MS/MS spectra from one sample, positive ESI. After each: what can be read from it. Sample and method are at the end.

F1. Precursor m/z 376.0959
135.0653 4
149.0708 100 C8H9N2O+ from *c1nc2cc(OC)ccc2[nH]1
150.0714 5
163.0576 2 C10H11S+
177.9967 4
179.0279 14
180.0639 4
181.0733 19 C9H11NO3+•
196.0586 3
198.0752 10 C9H12NO4+ (C8H6N2OS lost)
199.0791 2
210.0214 14 C9H8NO3S+ (C8H10N2O2 lost)
211.0292 4
228.0324 61 C9H10NO4S+ from *S(=O)Cc1ncc(C(=O)O)c(OC)c1C
229.0366 7
230.0300 3
358.0856 4 C17H16N3O4S+ (H2O lost)
-> [M+H]+ of C17H17N3O5S; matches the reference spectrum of COc1ccc2[nH]c(S(=O)Cc3ncc(C(=O)O)c(OC)c3C)nc2c1. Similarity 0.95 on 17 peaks. Eluted at 2.6 min.

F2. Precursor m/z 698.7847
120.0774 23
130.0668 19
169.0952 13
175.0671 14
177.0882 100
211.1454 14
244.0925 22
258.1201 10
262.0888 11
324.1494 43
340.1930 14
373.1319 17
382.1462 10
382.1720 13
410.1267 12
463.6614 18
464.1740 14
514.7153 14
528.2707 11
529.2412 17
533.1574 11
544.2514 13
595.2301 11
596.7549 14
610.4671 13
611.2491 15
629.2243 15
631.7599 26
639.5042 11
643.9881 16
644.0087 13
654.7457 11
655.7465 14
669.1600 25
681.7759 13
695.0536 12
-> Unknown. Eluted at 2.8 min.

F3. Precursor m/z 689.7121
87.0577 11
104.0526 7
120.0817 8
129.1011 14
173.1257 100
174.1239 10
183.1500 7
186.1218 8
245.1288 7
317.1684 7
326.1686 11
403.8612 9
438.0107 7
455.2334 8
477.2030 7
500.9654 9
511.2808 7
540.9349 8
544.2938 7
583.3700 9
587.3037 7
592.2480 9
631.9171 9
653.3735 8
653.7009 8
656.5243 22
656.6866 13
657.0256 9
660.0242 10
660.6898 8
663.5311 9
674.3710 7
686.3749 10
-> Unassigned. Eluted at 3.0 min.

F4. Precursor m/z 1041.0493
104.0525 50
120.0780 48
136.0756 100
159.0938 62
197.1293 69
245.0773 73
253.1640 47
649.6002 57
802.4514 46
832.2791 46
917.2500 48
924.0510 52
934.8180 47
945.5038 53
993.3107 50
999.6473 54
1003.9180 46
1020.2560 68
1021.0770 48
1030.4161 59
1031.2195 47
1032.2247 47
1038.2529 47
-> No annotation. Eluted at 3.6 min.

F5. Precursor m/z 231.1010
170.0712 3
185.0959 100 C13H13O+ (CH2O2 lost)
186.0988 11
231.1015 17 C14H15O3+ (precursor)
-> C14H15O3+; most likely C14H14O3 as [M+H]+. No structure assigned. Class: Naphthalenes. Confidence 1.00. Eluted at 3.6 min.

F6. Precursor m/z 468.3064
82.9465 4
86.0938 7
104.1070 52 C5H14NO+
105.1064 8
107.8929 10
121.9678 5
143.0765 6
147.1131 5
155.0682 5
184.0715 37 C9H12O4+•
185.0762 10
233.9718 6
240.0984 5 C8H19NO5P+
242.9082 7
258.1045 8
269.8407 7
275.1781 9
275.2808 11
285.2458 13
286.2495 10
332.1334 4
333.0769 5
333.9874 5
341.0282 5
353.8442 6
368.9713 8
374.1138 4
381.8501 7
389.3104 4
413.8407 5
450.2868 4
455.0033 4
459.7814 7
468.3128 100
-> LPC 14:0, C22H46NO7P, [M+H]+; lysophosphatidylcholine by its class-specific fragments. Branching and the place of the chain on the backbone are not determined. Eluted at 4.0 min.

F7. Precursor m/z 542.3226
86.0967 8 C5H12N+
104.1053 13
167.0224 5
184.0727 35 C5H15NO4P+
200.8705 6
215.8579 7
237.8763 6
240.0975 4
258.1086 5 C8H21NO6P+
259.1133 4
283.1974 6
312.9440 5
335.8191 4
339.1786 4
346.1241 5
359.2509 4
361.0369 9
384.3640 4
389.8859 5
437.2019 5
445.0774 3
451.1683 4
453.2023 4
459.0836 6
474.6769 5
481.2415 8
496.5054 5
498.9362 3
502.9802 6
505.2940 6 C28H44NO5P+•
520.1170 5
524.3106 10 C28H47NO6P+ (H2O lost)
539.2754 5
540.3040 3
540.3282 6
542.3205 100 C28H49NO7P+ (precursor)
-> Fragments are those of a lysophosphatidylcholine. Mass fits LPC 20:5, C28H48NO7P, as [M+H]+. Eluted at 4.1 min.

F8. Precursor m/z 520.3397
104.1060 29 C5H14NO+
105.1083 2
124.9986 4 C2H6O4P+
184.0726 86 C5H15NO4P+
185.0760 6
258.1102 5 C8H21NO6P+
337.2770 3
338.2778 2
481.2363 3
502.3298 11 C26H49NO6P+ (H2O lost)
503.3297 3
520.3398 100 C26H51NO7P+ (precursor)
-> Lipid: LPC 18:2 (C26H50NO7P, [M+H]+). The chain is known only by its carbons and double bonds. Eluted at 4.2 min.

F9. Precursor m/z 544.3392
86.0964 2 C5H12N+
104.1067 25 C5H14NO+
124.9976 1
184.0735 43 C5H15NO4P+
185.0755 3
304.0661 1
483.2495 13
484.2554 3
485.2605 1
502.3188 1
526.3262 10 C28H49NO6P+ (H2O lost)
527.3279 3
542.3258 17
544.3412 100 C28H51NO7P+ (precursor)
-> lysophosphatidylcholine; LPC 20:4; C28H50NO7P; [M+H]+. Eluted at 4.2 min.

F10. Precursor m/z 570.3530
104.1061 26 C5H14NO+
105.1083 26
184.0743 100 C12H10NO+
186.0718 26
242.8452 17
243.1379 21 C16H19O2+
289.8866 36
297.0783 18
340.0467 25
354.8044 20
362.1546 32
387.2803 17
391.0306 16
415.2318 30
421.8352 22
433.1937 27
443.2655 30
454.2883 22
471.2407 18
475.2448 26
476.2887 24
480.0821 21
484.9822 21
501.2841 23 C25H44NO7P+•
508.2561 31
509.2005 21
510.0339 33
513.2073 21
515.3764 34
523.1559 29
528.9223 39
532.2225 22
540.1648 21
549.0967 20
552.3475 29
568.3340 64
-> [M+H]+ of LPC 22:5, C30H52NO7P (rule-based lipid annotation). Eluted at 4.3 min.

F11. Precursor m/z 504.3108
145.0997 11
155.0175 16
157.0893 15
184.0696 10
188.9475 9
189.1638 13 C14H21+
215.1803 16
216.0622 9 C5H15NO6P+
234.1838 8 C15H24NO+
289.2534 22
307.9974 13
325.1112 11
339.2947 12
361.2745 11
362.8847 6
363.2890 100 C23H39O3+ (C2H8NO4P lost)
364.2037 10
364.2953 21
368.2703 16
396.6561 9
408.1693 10
426.0261 9
443.2594 5
458.1010 6
462.2673 12
478.3293 14
485.5421 10
486.2995 37
487.3175 11
487.3519 7
488.3307 6
493.2710 8
496.1540 7
502.2842 11
504.3102 67 C25H47NO7P+ (precursor)
-> Formula only (level 4): ion C25H47NO7P+; adduct uncertain. Eluted at 4.3 min.

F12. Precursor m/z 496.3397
104.1062 24 C5H14NO+
184.0728 52 C5H15NO4P+
185.0740 3
258.1104 2 C8H21NO6P+
313.2725 3 C19H37O3+ (C5H14NO4P lost)
478.3288 9 C24H49NO6P+ (H2O lost)
479.3275 3
496.3403 100 C24H51NO7P+ (precursor)
-> lysophosphatidylcholine; LPC 16:0; C24H50NO7P; [M+H]+. Eluted at 4.4 min.

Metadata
Organism or sample type: Homo sapiens
Mass spectrometer: maXis
Study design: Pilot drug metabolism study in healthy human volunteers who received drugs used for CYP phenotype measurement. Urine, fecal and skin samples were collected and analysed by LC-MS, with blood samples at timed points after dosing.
Project: DrugMetabolism
